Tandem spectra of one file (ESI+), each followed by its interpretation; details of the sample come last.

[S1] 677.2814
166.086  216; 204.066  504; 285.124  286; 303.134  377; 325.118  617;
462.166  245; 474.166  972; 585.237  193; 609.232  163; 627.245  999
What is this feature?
Ion C35H41N4O10+, likely [M+H]+ of C35H40N4O10; structure open. Class: Tetrapyrroles and derivatives. (p = 0.98). Retention time: 5.3 min.
Assigned peaks: 166.086: C9H12NO2+; 204.066: C11H10NO3+; 285.124: C16H17N2O3+; 303.134: C16H19N2O4+; 325.118: C18H17N2O4+; 462.166: C25H24N3O6+; 474.166: C26H24N3O6+; 609.232: C31H35N3O10+•; 627.245: C34H35N4O8+

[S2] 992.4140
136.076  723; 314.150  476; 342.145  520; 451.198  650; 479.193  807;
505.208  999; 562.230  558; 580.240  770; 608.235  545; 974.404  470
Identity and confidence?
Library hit: Legumenin; C50H57N9O13; [M+H]+; CC(C)C1NC(=O)C2NC(=O)C(Cc3ccc(O)cc3)NC(=O)C3CCCN3C(=O)C3CC(Oc4ccc(cc4)CC(NC1=O)C(=O)NC(C(C)O)C(=O)NC(C(=O)O)Cc1cn2c2ccccc12)C(=O)N3. Retention time: 5.3 min.
Assigned peaks: 136.076: C8H10NO+ tyrosine immonium; 314.150: C17H20N3O3+; 342.145: C18H20N3O4+; 974.404: C50H56N9O12+

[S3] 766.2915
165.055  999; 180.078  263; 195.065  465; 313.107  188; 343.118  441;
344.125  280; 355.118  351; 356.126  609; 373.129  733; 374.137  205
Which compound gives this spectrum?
Ion C36H48NO17+, likely [M+NH4]+ of C36H44O17; structure open. (p = 0.96). Retention time: 5.2 min.
Assigned peaks: 165.055: C9H9O3+; 180.078: C10H12O3+•; 195.065: C10H11O4+; 313.107: C18H17O5+; 343.118: C19H19O6+; 344.125: C19H20O6+•; 355.118: C20H19O6+; 356.126: C20H20O6+•; 373.129: C20H21O7+; 374.137: C20H22O7+•

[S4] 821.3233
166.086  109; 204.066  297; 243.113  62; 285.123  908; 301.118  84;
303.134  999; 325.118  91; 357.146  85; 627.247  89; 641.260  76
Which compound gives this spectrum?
Ion C41H49N4O14+, likely [M+H]+ of C41H48N4O14; structure open. Class: Tetrapyrroles and derivatives. (p = 0.97). Retention time: 5.1 min.
Chance of each structure: 10% COC(=O)C1C(=O)c2c([nH]c(Cc3[nH]c(C=O)c(C)c3CCOC3OC(CO)C(O)C(O)C3O)c2C)C1c1[nH]c(C=C2NC(=O)C(C3CO3)=C2C)c(C)c1CCC(=O)O as [M+H]+ (in silico); 4% Ep-PxB-2, COC(=O)C1C(=O)c2c([nH]c(Cc3[nH]c(C=O)c(C)c3CCOC3OC(CO)C(O)C(O)C3O)c2C)C1c1[nH]c(C=C2NC(=O)C(C(O)CO)=C2C)c(C)c1CCC(=O)O as [M+H-H2O]+; 3% COC(=O)C1C(=O)c2c([nH]c(Cc3[nH]c(C=O)c(C)c3CCOC3OC(CO)C=C(O)C3O)c2C)C1c1[nH]c(C=C2NC(=O)C(C(O)CO)=C2C)c(C)c1CCC(=O)O as [M+H]+ (in silico); 83% something else
Assigned peaks: 166.086: C9H12NO2+; 204.066: C11H10NO3+; 243.113: C14H15N2O2+; 285.123: C16H17N2O3+; 301.118: C16H17N2O4+; 303.134: C16H19N2O4+; 325.118: C18H17N2O4+; 357.146: C19H21N2O5+; 627.247: C34H35N4O8+

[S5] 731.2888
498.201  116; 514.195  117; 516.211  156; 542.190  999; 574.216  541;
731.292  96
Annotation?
Unassigned. Retention time: 5.1 min.

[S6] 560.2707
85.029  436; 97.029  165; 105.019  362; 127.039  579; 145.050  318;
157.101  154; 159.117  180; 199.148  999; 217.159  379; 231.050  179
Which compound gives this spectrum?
Ion C26H42NO12+, likely [M+NH4]+ of C26H38O12; structure open. (p = 0.94). Retention time: 5.3 min.
Assigned peaks: 85.029: C4H5O2+; 97.029: C5H5O2+; 105.019: C3H5O4+; 127.039: C6H7O3+; 145.050: C6H9O4+; 157.101: C12H13+; 159.117: C12H15+; 199.148: C15H19+; 217.159: C15H21O+; 231.050: C9H11O7+

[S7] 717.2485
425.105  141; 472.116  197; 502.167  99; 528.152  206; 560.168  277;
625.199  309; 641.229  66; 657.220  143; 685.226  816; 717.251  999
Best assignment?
Unknown. Retention time: 5.1 min.

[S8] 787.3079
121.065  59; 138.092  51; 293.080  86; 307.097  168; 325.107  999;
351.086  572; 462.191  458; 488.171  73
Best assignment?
Ion C42H47N2O13+, likely [M+H]+ of C42H46N2O13; structure open. Class: 2-arylbenzofuran flavonoids. (p = 1.00). Retention time: 5.6 min.
Assigned peaks: 121.065: C8H9O+; 138.092: C8H12NO+; 293.080: C18H13O4+; 307.097: C19H15O4+; 325.107: C19H17O5+; 351.086: C20H15O6+; 462.191: C27H28NO6+; 488.171: C28H26NO7+

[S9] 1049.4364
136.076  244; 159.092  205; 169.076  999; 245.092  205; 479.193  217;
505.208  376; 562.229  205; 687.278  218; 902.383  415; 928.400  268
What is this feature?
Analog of Legumenin (CC(C)C1NC(=O)C2NC(=O)C(Cc3ccc(O)cc3)NC(=O)C3CCCN3C(=O)C3CC(Oc4ccc(cc4)CC(NC1=O)C(=O)NC(C(C)O)C(=O)NC(C(=O)O)Cc1cn2c2ccccc12)C(=O)N3); mass difference +57.0215, +C2H3NO. 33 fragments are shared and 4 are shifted. Ion C52H61N10O14+, neutral C52H60N10O14. Treat the relationship as a lead only. Retention time: 5.2 min.
Assigned peaks: 136.076: C8H10NO+; 159.092: C10H11N2+; 169.076: C11H9N2+; 245.092: C13H13N2O3+

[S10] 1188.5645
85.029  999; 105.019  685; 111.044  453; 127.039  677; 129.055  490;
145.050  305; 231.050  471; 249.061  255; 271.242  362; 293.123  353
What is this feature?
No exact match. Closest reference: Capsianoside ii, C=CC(C)(CCC=C(C)CCC=C(C)CCC=C(C)COC1OC(C)C(O)C(OC2OC(COC3OC(C)C(O)C(O)C3O)C(O)C(O)C2O)C1O)OC1OC(CO)C(O)C(O)C1OC1OC(CO)C(O)C(O)C1O ([M+NH4]+ 1102.5640), shifted by +86.0004 (+C3H2O3). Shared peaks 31, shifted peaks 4. Likely C53H86O28, observed as [M+NH4]+. The scaffold is a hypothesis. Retention time: 5.6 min.
Assigned peaks: 85.029: C4H5O2+; 111.044: C6H7O2+; 127.039: C6H7O3+; 129.055: C6H9O3+; 145.050: C6H9O4+; 231.050: C9H11O7+; 249.061: C9H13O8+; 271.242: C20H31+; 293.123: C12H21O8+

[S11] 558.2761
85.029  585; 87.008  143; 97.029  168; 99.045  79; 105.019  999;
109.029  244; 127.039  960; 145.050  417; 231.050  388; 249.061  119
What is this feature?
Ion C23H44NO14+, likely [M+NH4]+ of C23H40O14; structure open. (p = 0.98). Retention time: 5.4 min.
Assigned peaks: 85.029: C4H5O2+; 87.008: C3H3O3+; 97.029: C5H5O2+; 99.045: C5H7O2+; 105.019: C3H5O4+; 109.029: C6H5O2+; 127.039: C6H7O3+; 145.050: C6H9O4+; 231.050: C9H11O7+; 249.061: C9H13O8+

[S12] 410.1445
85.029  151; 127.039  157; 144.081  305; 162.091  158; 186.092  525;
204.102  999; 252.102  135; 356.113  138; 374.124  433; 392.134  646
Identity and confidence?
Composition C19H24NO9+; not identified further. (p = 1.00). Retention time: 5.0 min.
Assigned peaks: 85.029: C4H5O2+; 127.039: C6H7O3+; 144.081: C10H10N+; 162.091: C10H12NO+; 186.092: C12H12NO+; 204.102: C12H14NO2+; 252.102: C16H14NO2+; 356.113: C19H18NO6+; 374.124: C19H20NO7+; 392.134: C19H22NO8+

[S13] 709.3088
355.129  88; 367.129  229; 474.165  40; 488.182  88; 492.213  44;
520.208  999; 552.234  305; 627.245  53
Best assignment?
Unknown. Retention time: 5.1 min.

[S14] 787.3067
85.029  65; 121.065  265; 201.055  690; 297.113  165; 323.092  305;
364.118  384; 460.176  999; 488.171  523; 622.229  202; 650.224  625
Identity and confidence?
Ion C42H47N2O13+, likely [M+H]+ of C42H46N2O13; structure open. Class: Lignan glycosides. (p = 0.96). Retention time: 5.1 min.
Assigned peaks: 85.029: C4H5O2+; 121.065: C8H9O+; 201.055: C12H9O3+; 297.113: C18H17O4+; 323.092: C19H15O5+; 364.118: C21H18NO5+; 460.176: C27H26NO6+; 488.171: C28H26NO7+; 622.229: C33H36NO11+; 650.224: C34H36NO12+

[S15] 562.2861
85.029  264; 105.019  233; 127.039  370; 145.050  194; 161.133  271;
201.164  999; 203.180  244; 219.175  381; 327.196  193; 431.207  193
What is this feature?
Ion C26H44NO12+, likely [M+NH4]+ of C26H40O12; structure open. (p = 0.99). Retention time: 5.4 min.
Assigned peaks: 85.029: C4H5O2+; 105.019: C3H5O4+; 127.039: C6H7O3+; 145.050: C6H9O4+; 161.133: C12H17+; 201.164: C15H21+; 203.180: C15H23+; 219.175: C15H23O+; 431.207: C24H31O7+

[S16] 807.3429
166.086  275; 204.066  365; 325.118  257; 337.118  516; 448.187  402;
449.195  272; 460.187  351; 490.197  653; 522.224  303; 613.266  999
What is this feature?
Ion C41H51N4O13+, likely [M+H]+ of C41H50N4O13; structure open. Class: Tetrapyrroles and derivatives. (p = 0.99). Retention time: 5.5 min.
Chance of each structure for C41H50N4O13 [M+H]+: 48% C=CC1=C(C)C(Cc2[nH]c(C3c4[nH]c(Cc5[nH]c(C=O)c(C)c5CCOC5OC(CO)C(O)C(O)C5O)c(C)c4C(=O)C3C(=O)OC)c(CCC(=O)O)c2C)NC1=O; 52% something else
Assigned peaks: 166.086: C9H12NO2+; 204.066: C11H10NO3+; 325.118: C18H17N2O4+; 337.118: C19H17N2O4+; 448.187: C25H26N3O5+; 460.187: C26H26N3O5+; 490.197: C27H28N3O6+; 522.224: C28H32N3O7+

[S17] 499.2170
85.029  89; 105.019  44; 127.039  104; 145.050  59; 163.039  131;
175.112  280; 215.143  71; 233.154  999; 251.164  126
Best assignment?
Composition C24H35O11+; not identified further. (p = 1.00). Retention time: 4.9 min.
Assigned peaks: 85.029: C4H5O2+; 105.019: C3H5O4+; 127.039: C6H7O3+; 145.050: C6H9O4+; 163.039: C9H7O3+; 175.112: C12H15O+; 215.143: C15H19O+; 233.154: C15H21O2+; 251.164: C15H23O3+

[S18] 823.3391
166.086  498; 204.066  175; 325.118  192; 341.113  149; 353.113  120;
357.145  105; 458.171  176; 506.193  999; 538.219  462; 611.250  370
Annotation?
Ion C41H51N4O14+, likely [M+H]+ of C41H50N4O14; structure open. Class: Tetrapyrroles and derivatives. (p = 0.94). Retention time: 5.0 min.
Assigned peaks: 166.086: C9H12NO2+; 204.066: C11H10NO3+; 325.118: C18H17N2O4+; 341.113: C18H17N2O5+; 353.113: C19H17N2O5+; 357.145: C19H21N2O5+; 458.171: C26H24N3O5+; 506.193: C27H28N3O7+; 538.219: C28H32N3O8+

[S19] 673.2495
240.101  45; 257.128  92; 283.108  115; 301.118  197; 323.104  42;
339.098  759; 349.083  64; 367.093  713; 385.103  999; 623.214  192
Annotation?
Ion C35H37N4O10+, likely [M+H]+ of C35H36N4O10; structure open. Class: Tetrapyrroles and derivatives. (p = 0.94). Retention time: 5.6 min.
Assigned peaks: 257.128: C15H17N2O2+; 283.108: C16H15N2O3+; 301.118: C16H17N2O4+; 323.104: C18H15N2O4+; 339.098: C18H15N2O5+; 349.083: C19H13N2O5+; 367.093: C19H15N2O6+; 385.103: C19H17N2O7+; 623.214: C34H31N4O8+

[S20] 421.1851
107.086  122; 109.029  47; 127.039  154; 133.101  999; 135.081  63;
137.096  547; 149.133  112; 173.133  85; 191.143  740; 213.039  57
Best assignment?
Composition C22H29O8+; not identified further. (p = 0.93). Retention time: 5.0 min.
Assigned peaks: 107.086: C8H11+; 109.029: C6H5O2+; 127.039: C6H7O3+; 133.101: C10H13+; 135.081: C9H11O+; 137.096: C9H13O+; 149.133: C11H17+; 173.133: C13H17+; 191.143: C13H19O+; 213.039: C9H9O6+

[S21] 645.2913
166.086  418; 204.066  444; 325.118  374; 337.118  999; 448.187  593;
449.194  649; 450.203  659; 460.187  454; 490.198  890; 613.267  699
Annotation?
Ion C35H41N4O8+, likely [M+H]+ of C35H40N4O8; structure open. Class: Tetrapyrroles and derivatives. (p = 0.94). Retention time: 5.5 min.
Chance of each structure for C35H40N4O8 [M+H]+: 30% C=CC1=C(C)C(Cc2[nH]c(C3c4[nH]c(Cc5[nH]c(C=O)c(C)c5CCO)c(C)c4C(=O)C3C(=O)OC)c(CCC(=O)O)c2C)NC1=O; 70% something else
Assigned peaks: 166.086: C9H12NO2+; 204.066: C11H10NO3+; 325.118: C18H17N2O4+; 337.118: C19H17N2O4+; 448.187: C25H26N3O5+; 449.194: C25H27N3O5+•; 450.203: C25H28N3O5+; 460.187: C26H26N3O5+; 490.198: C27H28N3O6+; 613.267: C34H37N4O7+

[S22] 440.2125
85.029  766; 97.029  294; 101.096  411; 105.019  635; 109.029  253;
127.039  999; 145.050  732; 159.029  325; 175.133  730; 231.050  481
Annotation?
Ion C18H34NO11+, likely [M+NH4]+ of C18H30O11; structure open. (p = 0.99). Retention time: 5.3 min.
Assigned peaks: 85.029: C4H5O2+; 97.029: C5H5O2+; 101.096: C6H13O+; 105.019: C3H5O4+; 109.029: C6H5O2+; 127.039: C6H7O3+; 145.050: C6H9O4+; 159.029: C6H7O5+; 175.133: C9H19O3+; 231.050: C9H11O7+

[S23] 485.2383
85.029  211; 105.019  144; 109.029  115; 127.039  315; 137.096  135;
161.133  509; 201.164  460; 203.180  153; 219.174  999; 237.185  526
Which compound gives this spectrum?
Ion C24H37O10+, likely [M+H]+ of C24H36O10; structure open. (p = 0.78). Retention time: 5.0 min.
Assigned peaks: 85.029: C4H5O2+; 105.019: C3H5O4+; 109.029: C6H5O2+; 127.039: C6H7O3+; 137.096: C9H13O+; 161.133: C12H17+; 201.164: C15H21+; 203.180: C15H23+; 219.174: C15H23O+; 237.185: C15H25O2+

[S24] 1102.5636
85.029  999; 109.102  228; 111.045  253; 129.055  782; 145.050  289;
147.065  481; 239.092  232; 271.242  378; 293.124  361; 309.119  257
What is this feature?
Neutral formula C50H84O25 ([M+NH4]+); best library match Capsianoside ii, SMILES C=CC(C)(CCC=C(C)CCC=C(C)CCC=C(C)COC1OC(C)C(O)C(OC2OC(COC3OC(C)C(O)C(O)C3O)C(O)C(O)C2O)C1O)OC1OC(CO)C(O)C(O)C1OC1OC(CO)C(O)C(O)C1O. Stereochemistry is not determined. Belongs to Lipids and lipid-like molecules / Prenol lipids. Retention time: 5.4 min.
Assigned peaks: 85.029: C4H5O2+; 109.102: C8H13+; 111.045: C6H7O2+; 129.055: C6H9O3+; 145.050: C6H9O4+; 147.065: C6H11O4+; 239.092: C12H15O5+; 271.242: C20H31+; 293.124: C12H21O8+; 309.119: C12H21O9+

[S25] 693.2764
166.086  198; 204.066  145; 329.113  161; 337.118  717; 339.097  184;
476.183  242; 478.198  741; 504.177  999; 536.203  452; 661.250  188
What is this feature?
Ion C35H41N4O11+, likely [M+H]+ of C35H40N4O11; structure open. Class: Tetrapyrroles and derivatives. (p = 0.97). Retention time: 5.2 min.
Assigned peaks: 166.086: C9H12NO2+; 204.066: C11H10NO3+; 329.113: C17H17N2O5+; 337.118: C19H17N2O4+; 339.097: C18H15N2O5+; 476.183: C26H26N3O6+; 478.198: C26H28N3O6+; 504.177: C27H26N3O7+; 536.203: C28H30N3O8+; 661.250: C34H37N4O10+

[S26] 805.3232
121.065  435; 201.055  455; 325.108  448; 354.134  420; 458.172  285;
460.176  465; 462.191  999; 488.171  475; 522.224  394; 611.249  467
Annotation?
Not annotated. Retention time: 5.2 min.

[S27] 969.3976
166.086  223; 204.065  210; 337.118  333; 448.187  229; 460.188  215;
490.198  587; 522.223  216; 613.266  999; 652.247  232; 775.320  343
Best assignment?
Ion C47H61N4O18+, likely [M+H]+ of C47H60N4O18; structure open. Class: Tetrapyrroles and derivatives. (p = 0.94). Retention time: 5.2 min.
Assigned peaks: 166.086: C9H12NO2+; 204.065: C11H10NO3+; 337.118: C19H17N2O4+; 448.187: C25H26N3O5+; 460.188: C26H26N3O5+; 490.198: C27H28N3O6+; 652.247: C27H42NO17+

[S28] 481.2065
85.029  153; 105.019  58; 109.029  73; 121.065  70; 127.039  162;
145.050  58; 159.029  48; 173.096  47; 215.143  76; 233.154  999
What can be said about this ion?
Composition C24H33O10+; not identified further. Class: Prenol lipids. (p = 0.99). Retention time: 5.6 min.
Assigned peaks: 85.029: C4H5O2+; 105.019: C3H5O4+; 109.029: C6H5O2+; 121.065: C8H9O+; 127.039: C6H7O3+; 145.050: C6H9O4+; 159.029: C6H7O5+; 173.096: C12H13O+; 215.143: C15H19O+; 233.154: C15H21O2+

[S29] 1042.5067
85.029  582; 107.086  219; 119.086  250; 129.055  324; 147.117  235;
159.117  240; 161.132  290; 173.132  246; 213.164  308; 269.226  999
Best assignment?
Ion C47H80NO24+, likely [M+NH4]+ of C47H76O24; structure open. Class: Prenol lipids. (p = 0.94). Retention time: 5.2 min.
Assigned peaks: 85.029: C4H5O2+; 107.086: C8H11+; 119.086: C9H11+; 129.055: C6H9O3+; 147.117: C11H15+; 159.117: C12H15+; 161.132: C12H17+; 173.132: C13H17+; 213.164: C16H21+; 269.226: C20H29+

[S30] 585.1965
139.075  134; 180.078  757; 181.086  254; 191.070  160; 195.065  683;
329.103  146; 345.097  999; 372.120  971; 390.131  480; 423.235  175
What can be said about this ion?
Ion C30H33O12+, likely [M+H]+ of C30H32O12; structure open. (p = 0.75). Retention time: 5.4 min.
Assigned peaks: 139.075: C8H11O2+; 180.078: C10H12O3+•; 181.086: C10H13O3+; 191.070: C11H11O3+; 195.065: C10H11O4+; 329.103: C18H17O6+; 345.097: C18H17O7+; 372.120: C20H20O7+•; 390.131: C20H22O8+•

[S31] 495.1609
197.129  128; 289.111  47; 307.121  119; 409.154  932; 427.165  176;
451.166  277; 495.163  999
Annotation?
No confident match or formula. Retention time: 5.0 min.

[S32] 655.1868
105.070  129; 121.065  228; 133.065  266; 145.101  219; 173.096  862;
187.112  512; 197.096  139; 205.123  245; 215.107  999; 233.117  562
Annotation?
Tentative composition C29H35O17+. (p = 0.59). Retention time: 5.0 min.
Assigned peaks: 105.070: C8H9+; 121.065: C8H9O+; 133.065: C9H9O+; 145.101: C11H13+; 173.096: C12H13O+; 187.112: C13H15O+; 197.096: C14H13O+; 205.123: C13H17O2+; 215.107: C14H15O2+; 233.117: C14H17O3+

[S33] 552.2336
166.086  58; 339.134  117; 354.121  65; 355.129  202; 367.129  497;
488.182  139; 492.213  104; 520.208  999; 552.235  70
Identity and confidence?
Ion C29H34N3O8+, likely [M+H]+ of C29H33N3O8; structure open. Class: Tetrapyrroles and derivatives. (p = 0.91). Retention time: 5.1 min.
Assigned peaks: 166.086: C9H12NO2+; 339.134: C19H19N2O4+; 355.129: C19H19N2O5+; 367.129: C20H19N2O5+; 488.182: C27H26N3O6+; 492.213: C27H30N3O6+; 520.208: C28H30N3O7+; 552.235: precursor

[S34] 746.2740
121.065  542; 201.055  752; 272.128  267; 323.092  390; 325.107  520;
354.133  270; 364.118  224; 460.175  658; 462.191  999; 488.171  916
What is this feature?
Ion C39H44N3O10S+, likely [M+H]+ of C39H43N3O10S; structure open. (p = 0.97). Retention time: 5.2 min.
Chance of each structure for C39H43N3O10S [M+H]+: 7% COc1cc(C(SCC(N)C(=O)O)C2C(=O)N(CCc3ccc(O)cc3)C(c3ccc(O)c(OC)c3)C2C(=O)NCCc2ccc(O)cc2)ccc1O (in silico); 5% COc1cc(C=C(C(=O)NCCc2ccc(O)cc2)C(C(=O)NCCc2ccc(O)cc2)C(SCC(N)C(=O)O)c2ccc(O)c(OC)c2)ccc1O (in silico); 88% something else
Assigned peaks: 121.065: C8H9O+

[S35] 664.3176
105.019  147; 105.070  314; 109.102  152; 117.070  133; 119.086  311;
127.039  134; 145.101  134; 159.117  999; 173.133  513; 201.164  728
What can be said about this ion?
Ion C30H50NO15+, likely [M+NH4]+ of C30H46O15; structure open. (p = 0.97). Retention time: 5.5 min.
Assigned peaks: 105.019: C3H5O4+; 105.070: C8H9+; 109.102: C8H13+; 117.070: C9H9+; 119.086: C9H11+; 127.039: C6H7O3+; 145.101: C11H13+; 159.117: C12H15+; 173.133: C13H17+; 201.164: C15H21+

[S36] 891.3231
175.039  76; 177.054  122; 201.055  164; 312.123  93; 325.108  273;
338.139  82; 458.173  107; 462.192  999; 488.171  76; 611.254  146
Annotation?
Not annotated. Retention time: 5.4 min.

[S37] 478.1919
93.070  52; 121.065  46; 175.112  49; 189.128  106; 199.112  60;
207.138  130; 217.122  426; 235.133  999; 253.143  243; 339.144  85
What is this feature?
Tentative composition C20H32NO12+. (p = 0.68). Retention time: 5.4 min.
Assigned peaks: 93.070: C7H9+; 121.065: C8H9O+; 175.112: C12H15O+; 189.128: C13H17O+; 199.112: C14H15O+; 207.138: C13H19O2+; 217.122: C14H17O2+; 235.133: C14H19O3+; 253.143: C14H21O4+; 339.144: C17H23O7+

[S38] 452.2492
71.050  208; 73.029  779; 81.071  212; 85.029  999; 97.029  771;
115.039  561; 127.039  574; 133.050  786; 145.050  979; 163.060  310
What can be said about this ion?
Ion C20H38NO10+, likely [M+NH4]+ of C20H34O10; structure open. (p = 0.99). Retention time: 5.2 min.
Assigned peaks: 71.050: C4H7O+; 73.029: C3H5O2+; 81.071: C6H9+; 85.029: C4H5O2+; 97.029: C5H5O2+; 115.039: C5H7O3+; 127.039: C6H7O3+; 133.050: C5H9O4+; 145.050: C6H9O4+; 163.060: C6H11O5+

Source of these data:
Organism listed for the study: Viridiplantae
Acquired on: Orbitrap Fusion
This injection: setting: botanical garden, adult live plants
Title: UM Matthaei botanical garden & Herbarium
Keywords: Plant peptides
Repository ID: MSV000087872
